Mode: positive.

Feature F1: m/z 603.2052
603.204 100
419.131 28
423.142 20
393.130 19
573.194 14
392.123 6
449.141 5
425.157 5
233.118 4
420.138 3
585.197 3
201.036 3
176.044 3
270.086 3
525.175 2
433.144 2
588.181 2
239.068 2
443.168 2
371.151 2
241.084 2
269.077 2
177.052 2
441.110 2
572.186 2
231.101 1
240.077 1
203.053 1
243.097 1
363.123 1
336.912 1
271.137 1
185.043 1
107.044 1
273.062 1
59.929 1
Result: C28H36NaO13+; most likely C28H36O13 as [M+Na]+. No structure assigned. Eluted at 256 s.

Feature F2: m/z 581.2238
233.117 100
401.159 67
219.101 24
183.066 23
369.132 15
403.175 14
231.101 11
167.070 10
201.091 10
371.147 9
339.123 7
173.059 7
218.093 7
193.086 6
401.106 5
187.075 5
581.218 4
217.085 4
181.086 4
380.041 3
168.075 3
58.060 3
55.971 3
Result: Composition C28H37O13+; not identified further. Eluted at 256 s.

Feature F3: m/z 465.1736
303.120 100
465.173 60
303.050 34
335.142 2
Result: C21H30NaO10+; most likely C21H30O10 as [M+Na]+. No structure assigned. Eluted at 257 s.

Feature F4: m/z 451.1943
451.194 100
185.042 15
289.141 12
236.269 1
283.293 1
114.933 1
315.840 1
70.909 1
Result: Peaks explained: 289.141 C15H22NaO4+, 185.042 C6H10NaO5+. Composition C21H32NaO9+; not identified further. Eluted at 259 s.
Structure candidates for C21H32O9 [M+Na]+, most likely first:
- CC1C(O)CC2C13CCC(C)(C(=O)C3)C2(C)C(=O)OC1OC(CO)C(O)C(O)C1O: 0.20
- not listed: 0.80

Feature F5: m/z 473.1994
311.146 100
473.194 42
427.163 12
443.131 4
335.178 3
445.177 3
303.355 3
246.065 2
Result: C20H34NaO11+; most likely C20H34O11 as [M+Na]+. No structure assigned. Eluted at 261 s.
Structure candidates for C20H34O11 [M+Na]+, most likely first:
- CC(CC=CCC(C)C(CC(=O)O)OC1OC(CO)C(O)C(O)C1O)C(O)CC(=O)O: 0.24
- not listed: 0.76

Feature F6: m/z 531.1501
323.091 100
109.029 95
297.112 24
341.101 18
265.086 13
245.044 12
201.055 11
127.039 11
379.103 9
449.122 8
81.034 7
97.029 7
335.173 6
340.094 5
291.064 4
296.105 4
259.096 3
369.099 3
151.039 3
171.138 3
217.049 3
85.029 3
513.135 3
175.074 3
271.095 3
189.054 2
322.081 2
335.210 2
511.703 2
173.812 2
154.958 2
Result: Composition C26H27O12+; not identified further. Eluted at 264 s.

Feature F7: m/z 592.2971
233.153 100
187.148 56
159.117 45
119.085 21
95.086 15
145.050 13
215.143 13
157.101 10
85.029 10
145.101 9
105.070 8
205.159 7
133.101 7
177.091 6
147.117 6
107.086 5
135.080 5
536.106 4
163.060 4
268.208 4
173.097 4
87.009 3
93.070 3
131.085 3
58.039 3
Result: C27H46NO13+; most likely C27H42O13 as [M+NH4]+. No structure assigned. Eluted at 265 s.

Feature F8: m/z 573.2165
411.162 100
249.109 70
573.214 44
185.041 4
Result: Composition C24H38NaO14+; not identified further. Eluted at 266 s.

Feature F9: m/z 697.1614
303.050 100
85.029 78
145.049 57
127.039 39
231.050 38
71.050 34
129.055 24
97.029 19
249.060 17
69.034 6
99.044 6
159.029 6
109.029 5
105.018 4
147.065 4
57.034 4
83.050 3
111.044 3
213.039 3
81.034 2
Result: Composition C30H33O19+; not identified further. Eluted at 271 s.

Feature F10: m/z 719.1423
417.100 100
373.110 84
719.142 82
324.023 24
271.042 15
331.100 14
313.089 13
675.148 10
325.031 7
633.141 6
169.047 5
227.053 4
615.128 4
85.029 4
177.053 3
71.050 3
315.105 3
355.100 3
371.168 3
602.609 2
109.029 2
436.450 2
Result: C30H32NaO19+; most likely C30H32O19 as [M+Na]+. No structure assigned. Eluted at 272 s.
Structure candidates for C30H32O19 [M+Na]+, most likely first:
- Quercetin 3-(6''-malonylneohesperidoside), CC1OC(OC2C(Oc3c(-c4ccc(O)c(O)c4)oc4cc(O)cc(O)c4c3=O)OC(COC(=O)CC(=O)O)C(O)C2O)C(O)C(O)C1O: 0.49
- CC1OC(OCC2OC(Oc3c(-c4ccc(O)c(O)c4)oc4cc(O)cc(O)c4c3=O)C(O)C(OC(=O)CC(=O)O)C2O)C(O)C(O)C1O: 0.19
- not listed: 0.32

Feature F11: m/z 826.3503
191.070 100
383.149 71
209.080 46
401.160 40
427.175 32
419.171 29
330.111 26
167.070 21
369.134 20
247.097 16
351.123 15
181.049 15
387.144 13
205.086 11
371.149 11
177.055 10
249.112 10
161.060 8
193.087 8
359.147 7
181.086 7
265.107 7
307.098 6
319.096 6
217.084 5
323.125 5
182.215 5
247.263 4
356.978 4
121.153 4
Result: C39H56NO18+; most likely C39H52O18 as [M+NH4]+. No structure assigned. Eluted at 277 s.

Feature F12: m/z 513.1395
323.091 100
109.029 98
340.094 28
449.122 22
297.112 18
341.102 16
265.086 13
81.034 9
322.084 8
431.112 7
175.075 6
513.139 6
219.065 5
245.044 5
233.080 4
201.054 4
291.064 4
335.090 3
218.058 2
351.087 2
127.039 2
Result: Peaks explained: 449.122 C25H21O8+, 341.102 C19H17O6+, 323.091 C19H15O5+, 297.112 C18H17O4+, 265.086 C17H13O3+, 109.029 C6H5O2+. Best ion formula, uncertain: C26H25O11+. May be an in-source fragment. Eluted at 280 s.

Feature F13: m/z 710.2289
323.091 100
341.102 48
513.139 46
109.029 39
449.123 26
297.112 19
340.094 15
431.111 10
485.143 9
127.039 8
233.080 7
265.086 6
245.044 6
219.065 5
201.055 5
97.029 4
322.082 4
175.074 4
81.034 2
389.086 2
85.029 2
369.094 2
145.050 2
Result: C32H40NO17+; most likely C32H36O17 as [M+NH4]+. No structure assigned. Likely class: Lignan glycosides. Eluted at 280 s.

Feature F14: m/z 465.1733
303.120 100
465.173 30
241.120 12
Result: Assigned ions: 303.120 C15H20NaO5+, 241.120 C14H18NaO2+. C21H30NaO10+; most likely C21H30O10 as [M+Na]+. No structure assigned. Eluted at 283 s.

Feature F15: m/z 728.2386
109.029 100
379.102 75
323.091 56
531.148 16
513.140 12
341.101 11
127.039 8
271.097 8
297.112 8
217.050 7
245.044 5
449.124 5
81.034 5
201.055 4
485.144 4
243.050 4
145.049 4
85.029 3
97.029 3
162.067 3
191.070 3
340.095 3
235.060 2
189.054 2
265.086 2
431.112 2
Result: Assigned ions: 379.102 C18H19O9+, 109.029 C6H5O2+. C32H42NO18+; most likely C32H38O18 as [M+NH4]+. No structure assigned. Eluted at 285 s.

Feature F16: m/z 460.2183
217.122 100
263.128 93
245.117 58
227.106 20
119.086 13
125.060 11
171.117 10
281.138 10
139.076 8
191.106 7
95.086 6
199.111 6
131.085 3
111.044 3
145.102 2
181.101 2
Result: C21H34NO10+; most likely C21H30O10 as [M+NH4]+. No structure assigned. Eluted at 289 s.

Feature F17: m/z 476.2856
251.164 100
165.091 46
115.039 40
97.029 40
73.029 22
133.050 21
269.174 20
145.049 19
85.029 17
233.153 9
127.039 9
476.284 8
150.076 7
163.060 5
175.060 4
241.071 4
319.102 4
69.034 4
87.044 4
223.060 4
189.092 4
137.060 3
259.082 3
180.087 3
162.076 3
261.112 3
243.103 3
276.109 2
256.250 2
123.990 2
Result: C23H42NO9+; most likely C23H38O9 as [M+NH4]+. No structure assigned. Eluted at 290 s.

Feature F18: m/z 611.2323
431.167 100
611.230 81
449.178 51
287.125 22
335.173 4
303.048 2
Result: C27H40NaO14+; most likely C27H40O14 as [M+Na]+. No structure assigned. Eluted at 313 s.

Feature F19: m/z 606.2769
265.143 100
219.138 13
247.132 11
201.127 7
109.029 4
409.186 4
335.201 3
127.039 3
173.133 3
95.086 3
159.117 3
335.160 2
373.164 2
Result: C27H44NO14+; most likely C27H40O14 as [M+NH4]+. No structure assigned. Eluted at 314 s.

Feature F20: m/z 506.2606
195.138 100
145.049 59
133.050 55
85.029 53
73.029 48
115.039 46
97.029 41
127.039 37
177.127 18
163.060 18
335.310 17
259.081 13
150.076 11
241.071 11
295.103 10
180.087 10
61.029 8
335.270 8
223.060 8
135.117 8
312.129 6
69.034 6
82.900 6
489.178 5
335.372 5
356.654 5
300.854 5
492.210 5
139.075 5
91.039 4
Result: Main product ions: 195.138 C12H19O2+, 145.049 C6H9O4+, 133.050 C5H9O4+. C23H40NO11+; most likely C23H36O11 as [M+NH4]+. No structure assigned. Eluted at 341 s.

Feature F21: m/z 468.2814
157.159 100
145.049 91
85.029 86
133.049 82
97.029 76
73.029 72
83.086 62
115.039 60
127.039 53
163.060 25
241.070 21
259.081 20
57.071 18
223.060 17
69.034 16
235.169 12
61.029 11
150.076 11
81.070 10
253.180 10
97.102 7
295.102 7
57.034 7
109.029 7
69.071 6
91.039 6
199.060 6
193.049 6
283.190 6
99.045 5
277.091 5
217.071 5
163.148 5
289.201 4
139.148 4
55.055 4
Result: C21H42NO10+; most likely C21H38O10 as [M+NH4]+. No structure assigned. Eluted at 341 s.

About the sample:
Sample origin: Rumex scutatus
Instrument: Orbitrap Fusion
Run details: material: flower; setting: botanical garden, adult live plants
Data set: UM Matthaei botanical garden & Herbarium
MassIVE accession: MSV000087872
